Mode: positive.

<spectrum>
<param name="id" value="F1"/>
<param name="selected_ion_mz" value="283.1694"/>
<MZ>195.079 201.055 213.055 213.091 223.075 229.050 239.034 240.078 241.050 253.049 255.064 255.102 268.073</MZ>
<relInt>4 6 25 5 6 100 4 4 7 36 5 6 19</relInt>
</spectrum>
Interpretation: Unknown. Retention 600 s.

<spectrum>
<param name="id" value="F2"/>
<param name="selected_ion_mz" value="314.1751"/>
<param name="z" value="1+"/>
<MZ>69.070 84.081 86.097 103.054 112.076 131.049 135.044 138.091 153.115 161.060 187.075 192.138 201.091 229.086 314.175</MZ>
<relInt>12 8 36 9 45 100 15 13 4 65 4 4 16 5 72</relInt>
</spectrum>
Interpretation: Ion formula C19H24NO3+; adduct and structure open. Class: Benzodioxoles. Confidence 1.00. Retention 601 s.
Fragment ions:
m/z 69.070 C5H9+
m/z 84.081 C5H10N+
m/z 86.097 C5H12N+
m/z 103.054 C8H7+
m/z 112.076 C6H10NO+
m/z 131.049 C9H7O+ loss of C10H17NO2
m/z 135.044 C8H7O2+ loss of C11H17NO
m/z 138.091 C8H12NO+ loss of C11H12O2
m/z 161.060 C10H9O2+ loss of C9H15NO
m/z 187.075 C12H11O2+ loss of C7H13NO
m/z 192.138 C12H18NO+ loss of C7H6O2
m/z 201.091 C13H13O2+ loss of C6H11NO
m/z 229.086 C14H13O3+ loss of C5H11N
m/z 314.175 C19H24NO3+ (precursor)

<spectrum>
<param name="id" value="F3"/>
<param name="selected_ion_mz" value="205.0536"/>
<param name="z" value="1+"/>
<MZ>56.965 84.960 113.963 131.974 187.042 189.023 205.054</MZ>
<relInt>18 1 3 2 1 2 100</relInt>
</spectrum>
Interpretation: Not annotated. Retention 603 s.

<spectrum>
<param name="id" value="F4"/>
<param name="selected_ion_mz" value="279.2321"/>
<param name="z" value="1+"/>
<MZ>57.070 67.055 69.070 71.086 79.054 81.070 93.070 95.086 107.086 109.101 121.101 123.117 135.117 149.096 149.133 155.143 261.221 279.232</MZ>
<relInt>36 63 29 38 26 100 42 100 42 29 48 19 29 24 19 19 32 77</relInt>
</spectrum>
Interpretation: Ion formula C18H31O2+; adduct and structure open. Class: Fatty Acyls. Confidence 1.00. Retention 610 s.
Fragment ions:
m/z 57.070 C4H9+
m/z 67.055 C5H7+
m/z 69.070 C5H9+
m/z 71.086 C5H11+
m/z 79.054 C6H7+
m/z 81.070 C6H9+ loss of C12H22O2
m/z 93.070 C7H9+ loss of C11H22O2
m/z 95.086 C7H11+ loss of C11H20O2
m/z 107.086 C8H11+ loss of C10H20O2
m/z 109.101 C8H13+ loss of C10H18O2
m/z 121.101 C9H13+ loss of C9H18O2
m/z 123.117 C9H15+ loss of C9H16O2
m/z 135.117 C10H15+ loss of C8H16O2
m/z 149.096 C10H13O+ loss of C8H18O
m/z 149.133 C11H17+ loss of C7H14O2
m/z 155.143 C10H19O+ loss of C8H12O
m/z 261.221 C18H29O+ loss of H2O
m/z 279.232 C18H31O2+ (precursor)

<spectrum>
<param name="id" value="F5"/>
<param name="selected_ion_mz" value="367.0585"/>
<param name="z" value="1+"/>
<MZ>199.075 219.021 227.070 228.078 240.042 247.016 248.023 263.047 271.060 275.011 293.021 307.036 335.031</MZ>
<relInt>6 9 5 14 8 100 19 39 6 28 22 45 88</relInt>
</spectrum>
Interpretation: C17H16ClO7+; most likely C17H15ClO7 as [M+H]+. No structure assigned. Confidence 0.91. Retention 621 s.
Fragment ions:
m/z 199.075 C13H11O2+ loss of C4H5ClO5
m/z 219.021 C12H8ClO2+ loss of C5H8O5
m/z 227.070 C14H11O3+ loss of C3H5ClO4
m/z 228.078 C14H12O3+•
m/z 247.016 C13H8ClO3+ loss of C4H8O4
m/z 248.023 C13H9ClO3+•
m/z 263.047 C14H12ClO3+ loss of C3H4O4
m/z 271.060 C15H11O5+ loss of C2H5ClO2
m/z 275.011 C14H8ClO4+ loss of C3H8O3
m/z 293.021 C14H10ClO5+ loss of C3H6O2
m/z 307.036 C15H12ClO5+ loss of C2H4O2
m/z 335.031 C16H12ClO6+ loss of CH4O
Structure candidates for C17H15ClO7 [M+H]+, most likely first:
COC(=O)C=C(Cl)c1oc2cc(C)cc(O)c2c(=O)c1CC(=O)OC (in silico) (0.13)
something else (0.87)

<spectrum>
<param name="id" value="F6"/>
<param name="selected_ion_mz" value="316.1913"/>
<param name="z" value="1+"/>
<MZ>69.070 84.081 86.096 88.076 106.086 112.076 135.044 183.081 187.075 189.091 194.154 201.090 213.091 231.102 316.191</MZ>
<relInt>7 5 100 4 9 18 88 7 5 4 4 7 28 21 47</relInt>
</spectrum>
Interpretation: Tentative: piperettine (C19H25NO3, [M+H]+), O=C(CCCCC=Cc1ccc2c(c1)OCO2)N1CCCCC1, or a close isomer. Retention 631 s.
Fragment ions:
m/z 84.081 C5H10N+
m/z 86.096 C5H12N+
m/z 106.086 C4H12NO2+
m/z 112.076 C6H10NO+
m/z 135.044 C8H7O2+ loss of C11H19NO
m/z 187.075 C12H11O2+ loss of C7H15NO
m/z 189.091 C12H13O2+ loss of C7H13NO
m/z 194.154 C12H20NO+ loss of C7H6O2
m/z 213.091 C14H13O2+ loss of C5H13NO
m/z 231.102 C14H15O3+ loss of C5H11N
m/z 316.191 C19H26NO3+ (precursor)

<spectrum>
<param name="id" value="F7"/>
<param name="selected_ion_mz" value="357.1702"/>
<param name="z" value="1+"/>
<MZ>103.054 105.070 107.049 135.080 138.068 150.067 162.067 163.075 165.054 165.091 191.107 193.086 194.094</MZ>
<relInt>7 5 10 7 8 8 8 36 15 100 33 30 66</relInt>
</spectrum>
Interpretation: Ion formula C21H25O5+; adduct and structure open. Confidence 1.00. Retention 634 s.
Fragment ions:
m/z 103.054 C8H7+
m/z 105.070 C8H9+
m/z 107.049 C7H7O+
m/z 135.080 C9H11O+
m/z 163.075 C10H11O2+ loss of C11H14O3
m/z 165.054 C9H9O3+ loss of C12H16O2
m/z 165.091 C10H13O2+ loss of C11H12O3
m/z 191.107 C12H15O2+ loss of C9H10O3
m/z 193.086 C11H13O3+ loss of C10H12O2
m/z 194.094 C11H14O3+•

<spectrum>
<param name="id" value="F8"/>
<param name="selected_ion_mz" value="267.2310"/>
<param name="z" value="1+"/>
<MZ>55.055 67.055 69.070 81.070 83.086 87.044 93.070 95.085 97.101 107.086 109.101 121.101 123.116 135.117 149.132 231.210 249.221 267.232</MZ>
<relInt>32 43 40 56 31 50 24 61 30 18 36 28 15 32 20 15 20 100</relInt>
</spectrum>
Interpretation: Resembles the [M+H-H2O]+ spectrum of FA 18:1 (m/z 265.2526); the precursor differs by +O -CH2. That gives C17H31O2+. The scaffold is a hypothesis. Retention 640 s.
Fragment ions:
m/z 55.055 C4H7+
m/z 67.055 C5H7+
m/z 69.070 C5H9+ loss of C12H22O2
m/z 81.070 C6H9+ loss of C11H22O2
m/z 83.086 C6H11+ loss of C11H20O2
m/z 87.044 C4H7O2+ loss of C13H24
m/z 93.070 C7H9+ loss of C10H22O2
m/z 95.085 C7H11+ loss of C10H20O2
m/z 97.101 C7H13+ loss of C10H18O2
m/z 107.086 C8H11+ loss of C9H20O2
m/z 109.101 C8H13+ loss of C9H18O2
m/z 121.101 C9H13+ loss of C8H18O2
m/z 123.116 C9H15+ loss of C8H16O2
m/z 135.117 C10H15+ loss of C7H16O2
m/z 149.132 C11H17+ loss of C6H14O2
m/z 249.221 C17H29O+ loss of H2O
m/z 267.232 C17H31O2+ (precursor)

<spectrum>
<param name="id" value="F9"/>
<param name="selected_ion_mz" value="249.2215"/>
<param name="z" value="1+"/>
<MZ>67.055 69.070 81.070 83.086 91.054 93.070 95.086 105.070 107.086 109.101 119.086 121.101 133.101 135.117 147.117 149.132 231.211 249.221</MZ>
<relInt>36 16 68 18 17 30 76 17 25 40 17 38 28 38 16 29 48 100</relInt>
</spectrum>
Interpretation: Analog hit: FA 16:1 | [M+H-H2O]+ | delta +12.0000 | +C. That gives C17H29O+. The formula is firmer than the structure. Co-elutes with F8, which gives this ion as a fragment: possibly formed in the source. Retention 641 s.
Fragment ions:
m/z 67.055 C5H7+ loss of C12H22O
m/z 69.070 C5H9+ loss of C12H20O
m/z 81.070 C6H9+ loss of C11H20O
m/z 83.086 C6H11+ loss of C11H18O
m/z 91.054 C7H7+ loss of C10H22O
m/z 93.070 C7H9+ loss of C10H20O
m/z 95.086 C7H11+ loss of C10H18O
m/z 105.070 C8H9+ loss of C9H20O
m/z 107.086 C8H11+ loss of C9H18O
m/z 109.101 C8H13+ loss of C9H16O
m/z 119.086 C9H11+ loss of C8H18O
m/z 121.101 C9H13+ loss of C8H16O
m/z 133.101 C10H13+ loss of C7H16O
m/z 135.117 C10H15+ loss of C7H14O
m/z 147.117 C11H15+ loss of C6H14O
m/z 149.132 C11H17+ loss of C6H12O
m/z 231.211 C17H27+ loss of H2O
m/z 249.221 C17H29O+ (precursor)

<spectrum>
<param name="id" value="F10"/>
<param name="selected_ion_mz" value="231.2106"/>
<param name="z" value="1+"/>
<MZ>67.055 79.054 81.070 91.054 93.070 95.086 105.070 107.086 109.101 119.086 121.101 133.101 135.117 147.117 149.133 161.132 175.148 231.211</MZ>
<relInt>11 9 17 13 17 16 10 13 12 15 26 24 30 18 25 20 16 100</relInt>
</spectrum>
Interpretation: Ion formula C17H27+; adduct and structure open. Confidence 1.00. May be an in-source fragment of F8. Retention 643 s.
Fragment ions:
m/z 67.055 C5H7+ loss of C12H20
m/z 79.054 C6H7+ loss of C11H20
m/z 81.070 C6H9+ loss of C11H18
m/z 91.054 C7H7+ loss of C10H20
m/z 93.070 C7H9+ loss of C10H18
m/z 95.086 C7H11+ loss of C10H16
m/z 105.070 C8H9+ loss of C9H18
m/z 107.086 C8H11+ loss of C9H16
m/z 109.101 C8H13+ loss of C9H14
m/z 119.086 C9H11+ loss of C8H16
m/z 121.101 C9H13+ loss of C8H14
m/z 133.101 C10H13+ loss of C7H14
m/z 135.117 C10H15+ loss of C7H12
m/z 147.117 C11H15+ loss of C6H12
m/z 149.133 C11H17+ loss of C6H10
m/z 161.132 C12H17+ loss of C5H10
m/z 175.148 C13H19+ loss of C4H8
m/z 231.211 C17H27+ (precursor)

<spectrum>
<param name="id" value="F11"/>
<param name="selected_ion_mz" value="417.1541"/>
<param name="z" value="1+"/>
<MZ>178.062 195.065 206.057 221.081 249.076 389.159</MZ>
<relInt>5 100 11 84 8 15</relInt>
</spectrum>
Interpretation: Tentative composition C22H25O8+. Confidence 0.80. Retention 648 s.
Fragment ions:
m/z 195.065 C10H11O4+
m/z 206.057 C11H10O4+•
m/z 221.081 C12H13O4+ loss of C10H12O4
m/z 249.076 C13H13O5+ loss of C9H12O3
m/z 389.159 C21H25O7+ loss of CO

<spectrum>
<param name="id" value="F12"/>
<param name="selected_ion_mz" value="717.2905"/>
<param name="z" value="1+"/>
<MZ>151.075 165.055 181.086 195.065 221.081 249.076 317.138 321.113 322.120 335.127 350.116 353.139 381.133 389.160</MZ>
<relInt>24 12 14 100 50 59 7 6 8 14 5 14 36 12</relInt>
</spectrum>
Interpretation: No confident match or formula. Retention 650 s.

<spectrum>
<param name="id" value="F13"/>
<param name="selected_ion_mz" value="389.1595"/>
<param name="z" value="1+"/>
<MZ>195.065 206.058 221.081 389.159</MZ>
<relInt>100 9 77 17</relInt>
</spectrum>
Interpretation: C21H25O7+; most likely C21H24O7 as [M+H]+. No structure assigned. Class: Linear 1,3-diarylpropanoids. Confidence 0.99. Retention 650 s.
Fragment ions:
m/z 195.065 C10H11O4+ loss of C11H14O3
m/z 221.081 C12H13O4+ loss of C9H12O3
m/z 389.159 C21H25O7+ (precursor)
Structure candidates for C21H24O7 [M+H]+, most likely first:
COc1cc(OC)c(C(=O)C=Cc2cc(OC)c(OC)cc2OC)c(OC)c1 (0.11)
1,3-bis(2,4,6-trimethoxyphenyl)prop-2-en-1-one, COc1cc(OC)c(C=CC(=O)c2c(OC)cc(OC)cc2OC)c(OC)c1 (0.07)
COc1cc(OC)c(C(=O)C=Cc2cc(OC)c(OC)c(OC)c2)c(OC)c1 (0.04)
2,3,4,2',4',6'-Hexamethoxychalcone, COc1cc(OC)c(C(=O)C=Cc2ccc(OC)c(OC)c2OC)c(OC)c1 (0.03)
something else (0.75)

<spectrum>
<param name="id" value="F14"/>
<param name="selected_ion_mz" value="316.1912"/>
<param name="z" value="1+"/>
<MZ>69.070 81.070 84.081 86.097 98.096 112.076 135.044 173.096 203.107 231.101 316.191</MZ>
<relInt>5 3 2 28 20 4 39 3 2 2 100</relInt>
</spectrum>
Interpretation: C19H26NO3+; most likely C19H25NO3 as [M+H]+. No structure assigned. Class: Benzodioxoles. Confidence 0.99. Retention 653 s.
Fragment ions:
m/z 69.070 C5H9+
m/z 81.070 C6H9+
m/z 84.081 C5H10N+
m/z 86.097 C5H12N+
m/z 98.096 C6H12N+
m/z 112.076 C6H10NO+
m/z 135.044 C8H7O2+ loss of C11H19NO
m/z 173.096 C12H13O+ loss of C7H13NO2
m/z 203.107 C13H15O2+ loss of C6H11NO
m/z 231.101 C14H15O3+ loss of C5H11N
m/z 316.191 C19H26NO3+ (precursor)
Structure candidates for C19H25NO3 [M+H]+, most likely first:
piperettine, O=C(CCCCC=Cc1ccc2c(c1)OCO2)N1CCCCC1 (0.30)
CCC(C=CC(=O)N1CCCCC1)Cc1ccc2c(c1)OCO2 (0.04)
something else (0.66)

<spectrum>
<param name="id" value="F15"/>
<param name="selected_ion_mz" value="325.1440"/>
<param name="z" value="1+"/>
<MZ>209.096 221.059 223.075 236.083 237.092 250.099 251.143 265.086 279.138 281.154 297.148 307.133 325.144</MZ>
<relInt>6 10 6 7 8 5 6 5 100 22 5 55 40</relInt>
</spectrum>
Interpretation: Ion formula C20H21O4+; adduct and structure open. Confidence 0.99. Retention 668 s.
Fragment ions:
m/z 209.096 C15H13O+ loss of C5H8O3
m/z 221.059 C15H9O2+ loss of C5H12O2
m/z 223.075 C15H11O2+ loss of C5H10O2
m/z 237.092 C16H13O2+ loss of C4H8O2
m/z 251.143 C18H19O+ loss of C2H2O3
m/z 265.086 C17H13O3+ loss of C3H8O
m/z 279.138 C19H19O2+ loss of CH2O2
m/z 281.154 C19H21O2+ loss of CO2
m/z 307.133 C20H19O3+ loss of H2O
m/z 325.144 C20H21O4+ (precursor)

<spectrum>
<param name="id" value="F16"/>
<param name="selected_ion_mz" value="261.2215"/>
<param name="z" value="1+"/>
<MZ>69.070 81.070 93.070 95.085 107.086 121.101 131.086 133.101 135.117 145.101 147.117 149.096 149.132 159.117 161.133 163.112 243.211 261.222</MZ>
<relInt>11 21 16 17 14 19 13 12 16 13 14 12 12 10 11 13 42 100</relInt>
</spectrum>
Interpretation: Ion formula C18H29O+; adduct and structure open. Class: Fatty Acyls. Confidence 1.00. Retention 669 s.
Fragment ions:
m/z 69.070 C5H9+ loss of C13H20O
m/z 81.070 C6H9+ loss of C12H20O
m/z 93.070 C7H9+ loss of C11H20O
m/z 95.085 C7H11+ loss of C11H18O
m/z 107.086 C8H11+ loss of C10H18O
m/z 121.101 C9H13+ loss of C9H16O
m/z 131.086 C10H11+ loss of C8H18O
m/z 133.101 C10H13+ loss of C8H16O
m/z 135.117 C10H15+ loss of C8H14O
m/z 145.101 C11H13+ loss of C7H16O
m/z 147.117 C11H15+ loss of C7H14O
m/z 149.096 C10H13O+ loss of C8H16
m/z 149.132 C11H17+ loss of C7H12O
m/z 159.117 C12H15+ loss of C6H14O
m/z 161.133 C12H17+ loss of C6H12O
m/z 163.112 C11H15O+ loss of C7H14
m/z 243.211 C18H27+ loss of H2O
m/z 261.222 C18H29O+ (precursor)

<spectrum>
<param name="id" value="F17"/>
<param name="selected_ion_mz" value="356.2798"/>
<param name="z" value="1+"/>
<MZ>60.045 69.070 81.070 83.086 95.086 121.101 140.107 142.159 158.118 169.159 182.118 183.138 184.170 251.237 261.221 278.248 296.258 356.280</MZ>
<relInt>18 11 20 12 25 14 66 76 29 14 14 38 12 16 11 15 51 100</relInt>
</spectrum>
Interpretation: C20H38NO4+; most likely C20H37NO4 as [M+H]+. No structure assigned. Confidence 0.81. Retention 669 s.
Fragment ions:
m/z 60.045 C2H6NO+
m/z 69.070 C5H9+
m/z 81.070 C6H9+
m/z 83.086 C6H11+
m/z 95.086 C7H11+
m/z 121.101 C9H13+
m/z 140.107 C8H14NO+
m/z 142.159 C9H20N+
m/z 158.118 C8H16NO2+ loss of C12H22O2
m/z 169.159 C11H21O+ loss of C9H17NO3
m/z 182.118 C10H16NO2+ loss of C10H22O2
m/z 183.138 C11H19O2+ loss of C9H19NO2
m/z 184.170 C11H22NO+ loss of C9H16O3
m/z 251.237 C17H31O+ loss of C3H7NO3
m/z 261.221 C18H29O+ loss of C2H9NO3
m/z 278.248 C18H32NO+ loss of C2H6O3
m/z 296.258 C18H34NO2+ loss of C2H4O2
m/z 356.280 C20H38NO4+ (precursor)

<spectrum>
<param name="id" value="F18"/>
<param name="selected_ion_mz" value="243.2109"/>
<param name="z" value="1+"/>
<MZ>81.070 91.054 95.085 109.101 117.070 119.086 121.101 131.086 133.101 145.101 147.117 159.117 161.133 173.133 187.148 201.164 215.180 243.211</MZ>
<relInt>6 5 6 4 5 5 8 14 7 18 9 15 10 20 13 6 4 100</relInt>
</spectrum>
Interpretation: Ion formula C18H27+; adduct and structure open. Confidence 1.00. Possibly an in-source product of F16. Retention 672 s.
Fragment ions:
m/z 81.070 C6H9+ loss of C12H18
m/z 91.054 C7H7+ loss of C11H20
m/z 95.085 C7H11+ loss of C11H16
m/z 109.101 C8H13+ loss of C10H14
m/z 117.070 C9H9+ loss of C9H18
m/z 119.086 C9H11+ loss of C9H16
m/z 121.101 C9H13+ loss of C9H14
m/z 131.086 C10H11+ loss of C8H16
m/z 133.101 C10H13+ loss of C8H14
m/z 145.101 C11H13+ loss of C7H14
m/z 147.117 C11H15+ loss of C7H12
m/z 159.117 C12H15+ loss of C6H12
m/z 161.133 C12H17+ loss of C6H10
m/z 173.133 C13H17+ loss of C5H10
m/z 187.148 C14H19+ loss of C4H8
m/z 201.164 C15H21+ loss of C3H6
m/z 215.180 C16H23+ loss of C2H4
m/z 243.211 C18H27+ (precursor)

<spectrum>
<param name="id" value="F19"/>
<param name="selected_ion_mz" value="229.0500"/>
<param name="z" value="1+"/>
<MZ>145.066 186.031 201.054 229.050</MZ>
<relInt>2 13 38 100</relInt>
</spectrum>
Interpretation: Ion formula C13H9O4+; adduct and structure open. Confidence 0.98. Retention 691 s.
Fragment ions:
m/z 145.066 C10H9O+ loss of C3O3
m/z 186.031 C11H6O3+•
m/z 201.054 C12H9O3+ loss of CO
m/z 229.050 C13H9O4+ (precursor)
Structure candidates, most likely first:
3-(7-methoxy-2-oxochromen-3-yl)prop-2-ynal, COc1ccc2cc(C#CC=O)c(=O)oc2c1 as [M+H]+ (0.07)
7-acetyl-4,8-dihydroxy-6-methylnaphthalene-1,2-dione, CC(=O)c1c(C)cc2c(c1O)C(=O)C(=O)C=C2O as [M+H-H2O]+ (0.05)
COc1ccc2c3occc=3c(=O)c(=O)c2c1 as [M+H]+ (0.03)
something else (0.85)

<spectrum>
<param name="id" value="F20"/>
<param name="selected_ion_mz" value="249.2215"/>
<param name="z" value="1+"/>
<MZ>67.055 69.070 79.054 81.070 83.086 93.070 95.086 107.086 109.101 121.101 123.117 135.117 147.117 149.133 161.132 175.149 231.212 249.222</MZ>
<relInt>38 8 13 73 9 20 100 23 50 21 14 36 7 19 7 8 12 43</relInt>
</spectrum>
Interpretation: Ion formula C17H29O+; adduct and structure open. Confidence 1.00. Retention 693 s.
Fragment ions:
m/z 67.055 C5H7+ loss of C12H22O
m/z 69.070 C5H9+ loss of C12H20O
m/z 79.054 C6H7+ loss of C11H22O
m/z 81.070 C6H9+ loss of C11H20O
m/z 83.086 C6H11+ loss of C11H18O
m/z 93.070 C7H9+ loss of C10H20O
m/z 95.086 C7H11+ loss of C10H18O
m/z 107.086 C8H11+ loss of C9H18O
m/z 109.101 C8H13+ loss of C9H16O
m/z 121.101 C9H13+ loss of C8H16O
m/z 123.117 C9H15+ loss of C8H14O
m/z 135.117 C10H15+ loss of C7H14O
m/z 147.117 C11H15+ loss of C6H14O
m/z 149.133 C11H17+ loss of C6H12O
m/z 161.132 C12H17+ loss of C5H12O
m/z 175.149 C13H19+ loss of C4H10O
m/z 249.222 C17H29O+ (precursor)

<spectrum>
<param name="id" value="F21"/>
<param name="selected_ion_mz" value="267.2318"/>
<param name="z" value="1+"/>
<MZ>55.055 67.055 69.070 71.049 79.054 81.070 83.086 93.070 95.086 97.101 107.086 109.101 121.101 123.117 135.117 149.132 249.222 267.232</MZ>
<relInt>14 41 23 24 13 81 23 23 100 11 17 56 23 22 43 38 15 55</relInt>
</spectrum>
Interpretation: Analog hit: FA 18:2;O | [M+H-H2O]+ | delta -12.0000 | -C. That gives C17H31O2+. The scaffold is a hypothesis. Retention 694 s.
Fragment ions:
m/z 55.055 C4H7+
m/z 67.055 C5H7+
m/z 69.070 C5H9+ loss of C12H22O2
m/z 71.049 C4H7O+ loss of C13H24O
m/z 79.054 C6H7+ loss of C11H24O2
m/z 81.070 C6H9+ loss of C11H22O2
m/z 83.086 C6H11+ loss of C11H20O2
m/z 93.070 C7H9+ loss of C10H22O2
m/z 95.086 C7H11+ loss of C10H20O2
m/z 97.101 C7H13+ loss of C10H18O2
m/z 107.086 C8H11+ loss of C9H20O2
m/z 109.101 C8H13+ loss of C9H18O2
m/z 121.101 C9H13+ loss of C8H18O2
m/z 123.117 C9H15+ loss of C8H16O2
m/z 135.117 C10H15+ loss of C7H16O2
m/z 149.132 C11H17+ loss of C6H14O2
m/z 249.222 C17H29O+ loss of H2O
m/z 267.232 C17H31O2+ (precursor)

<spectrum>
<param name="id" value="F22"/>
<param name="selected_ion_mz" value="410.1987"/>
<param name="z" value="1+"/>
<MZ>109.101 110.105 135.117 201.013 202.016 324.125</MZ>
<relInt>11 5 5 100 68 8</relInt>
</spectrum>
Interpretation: No confident match or formula. Retention 707 s.

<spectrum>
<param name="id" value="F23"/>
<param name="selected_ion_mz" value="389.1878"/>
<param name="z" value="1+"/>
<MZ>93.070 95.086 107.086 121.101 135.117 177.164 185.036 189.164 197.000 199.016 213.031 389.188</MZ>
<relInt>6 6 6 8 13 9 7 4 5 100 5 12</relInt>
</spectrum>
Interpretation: Ion formula C23H30ClO3+; adduct and structure open. Class: Prenol lipids. Confidence 0.98. Retention 707 s.
Fragment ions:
m/z 93.070 C7H9+
m/z 95.086 C7H11+
m/z 107.086 C8H11+
m/z 121.101 C9H13+
m/z 135.117 C10H15+
m/z 177.164 C13H21+
m/z 185.036 C9H10ClO2+
m/z 189.164 C14H21+
m/z 197.000 C9H6ClO3+ loss of C14H24
m/z 199.016 C9H8ClO3+ loss of C14H22
m/z 213.031 C10H10ClO3+ loss of C13H20
m/z 389.188 C23H30ClO3+ (precursor)

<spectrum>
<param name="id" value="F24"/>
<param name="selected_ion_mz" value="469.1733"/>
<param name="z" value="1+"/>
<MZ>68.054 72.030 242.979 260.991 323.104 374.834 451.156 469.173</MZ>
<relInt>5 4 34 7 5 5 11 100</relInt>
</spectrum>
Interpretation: No confident match or formula. Retention 708 s.

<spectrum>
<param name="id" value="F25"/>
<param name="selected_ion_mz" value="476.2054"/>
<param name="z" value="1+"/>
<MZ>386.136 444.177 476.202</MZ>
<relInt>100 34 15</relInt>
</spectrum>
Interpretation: No annotation. Retention 713 s.

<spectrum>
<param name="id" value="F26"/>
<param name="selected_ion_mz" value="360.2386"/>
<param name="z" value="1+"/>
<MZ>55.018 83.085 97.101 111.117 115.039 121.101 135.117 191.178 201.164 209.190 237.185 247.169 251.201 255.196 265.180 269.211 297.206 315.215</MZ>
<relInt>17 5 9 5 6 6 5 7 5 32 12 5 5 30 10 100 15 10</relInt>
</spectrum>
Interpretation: C18H34NO6+; most likely C18H30O6 as [M+NH4]+. No structure assigned. Confidence 0.96. Retention 743 s.
Fragment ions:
m/z 55.018 C3H3O+
m/z 83.085 C6H11+
m/z 97.101 C7H13+
m/z 111.117 C8H15+
m/z 115.039 C5H7O3+
m/z 121.101 C9H13+
m/z 135.117 C10H15+
m/z 191.178 C14H23+ loss of C4H11NO6
m/z 201.164 C15H21+ loss of C3H13NO6
m/z 209.190 C14H25O+ loss of C4H9NO5
m/z 237.185 C15H25O2+ loss of C3H9NO4
m/z 247.169 C16H23O2+ loss of C2H11NO4
m/z 251.201 C16H27O2+ loss of C2H7NO4
m/z 255.196 C15H27O3+ loss of C3H7NO3
m/z 265.180 C16H25O3+ loss of C2H9NO3
m/z 269.211 C16H29O3+ loss of C2H5NO3
m/z 297.206 C17H29O4+ loss of CH5NO2
Structure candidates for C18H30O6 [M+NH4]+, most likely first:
2-(2-methoxycarbonyl-5-oxooxolan-2-yl)dodecanoic acid, CCCCCCCCCCC(C(=O)O)C1(C(=O)OC)CCC(=O)O1 (0.21)
2-(1-carboxydodecyl)-5-oxooxolane-2-carboxylic acid, CCCCCCCCCCCC(C(=O)O)C1(C(=O)O)CCC(=O)O1 (0.10)
CCCCCCCCCCC(C(=O)OC)C1(C(=O)O)CCC(=O)O1 (in silico) (0.03)
something else (0.66)

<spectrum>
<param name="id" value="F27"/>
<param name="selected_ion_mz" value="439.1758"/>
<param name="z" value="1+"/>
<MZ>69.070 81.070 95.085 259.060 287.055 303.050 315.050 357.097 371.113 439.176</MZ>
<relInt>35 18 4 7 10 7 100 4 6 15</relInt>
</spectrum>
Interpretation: C25H27O7+; most likely C25H26O7 as [M+H]+. No structure assigned. Confidence 0.73. Retention 748 s.
Fragment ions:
m/z 69.070 C5H9+
m/z 81.070 C6H9+
m/z 95.085 C7H11+
m/z 259.060 C14H11O5+ loss of C11H16O2
m/z 287.055 C15H11O6+ loss of C10H16O
m/z 303.050 C15H11O7+ loss of C10H16
m/z 315.050 C16H11O7+ loss of C9H16
m/z 357.097 C19H17O7+ loss of C6H10
m/z 371.113 C20H19O7+ loss of C5H8
m/z 439.176 C25H27O7+ (precursor)
Structure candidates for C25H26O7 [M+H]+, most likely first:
CC(C)=CCCC(C)=CCc1cc(-c2oc3cc(O)cc(O)c3c(=O)c2O)cc(O)c1O (0.08)
CC(C)=CCCC(C)=CCc1c(O)cc2oc(-c3ccc(O)c(O)c3)c(O)c(=O)c2c1O (0.05)
something else (0.87)

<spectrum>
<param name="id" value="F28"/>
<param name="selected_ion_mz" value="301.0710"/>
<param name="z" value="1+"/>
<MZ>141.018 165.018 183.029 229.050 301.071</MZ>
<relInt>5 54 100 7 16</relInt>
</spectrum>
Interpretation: Ion formula C16H13O6+; adduct and structure open. Confidence 1.00. Retention 772 s.
Fragment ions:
m/z 141.018 C6H5O4+ loss of C10H8O2
m/z 165.018 C8H5O4+ loss of C8H8O2
m/z 183.029 C8H7O5+ loss of C8H6O
m/z 229.050 C13H9O4+ loss of C3H4O2
m/z 301.071 C16H13O6+ (precursor)

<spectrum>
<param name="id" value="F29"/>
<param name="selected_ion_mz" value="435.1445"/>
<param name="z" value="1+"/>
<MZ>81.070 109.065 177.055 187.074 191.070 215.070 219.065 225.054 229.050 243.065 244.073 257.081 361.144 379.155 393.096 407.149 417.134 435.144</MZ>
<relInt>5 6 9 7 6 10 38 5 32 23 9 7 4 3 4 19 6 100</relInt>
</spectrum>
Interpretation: Tentative composition C25H23O7+. Confidence 0.89. Retention 782 s.
Fragment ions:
m/z 81.070 C6H9+
m/z 109.065 C7H9O+
m/z 177.055 C10H9O3+
m/z 187.074 C12H11O2+
m/z 191.070 C11H11O3+
m/z 215.070 C13H11O3+
m/z 219.065 C12H11O4+
m/z 225.054 C14H9O3+
m/z 229.050 C13H9O4+
m/z 243.065 C14H11O4+ loss of C11H12O3
m/z 244.073 C14H12O4+•
m/z 257.081 C15H13O4+ loss of C10H10O3
m/z 361.144 C23H21O4+ loss of C2H2O3
m/z 379.155 C23H23O5+ loss of C2O2
m/z 393.096 C22H17O7+ loss of C3H6
m/z 407.149 C24H23O6+ loss of CO
m/z 417.134 C25H21O6+ loss of H2O
m/z 435.144 C25H23O7+ (precursor)

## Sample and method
MS platform: Q Exactive
Preparation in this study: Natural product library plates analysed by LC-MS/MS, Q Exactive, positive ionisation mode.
Method: Q Exactive, positive mode
Material: natural product library plate
Dataset: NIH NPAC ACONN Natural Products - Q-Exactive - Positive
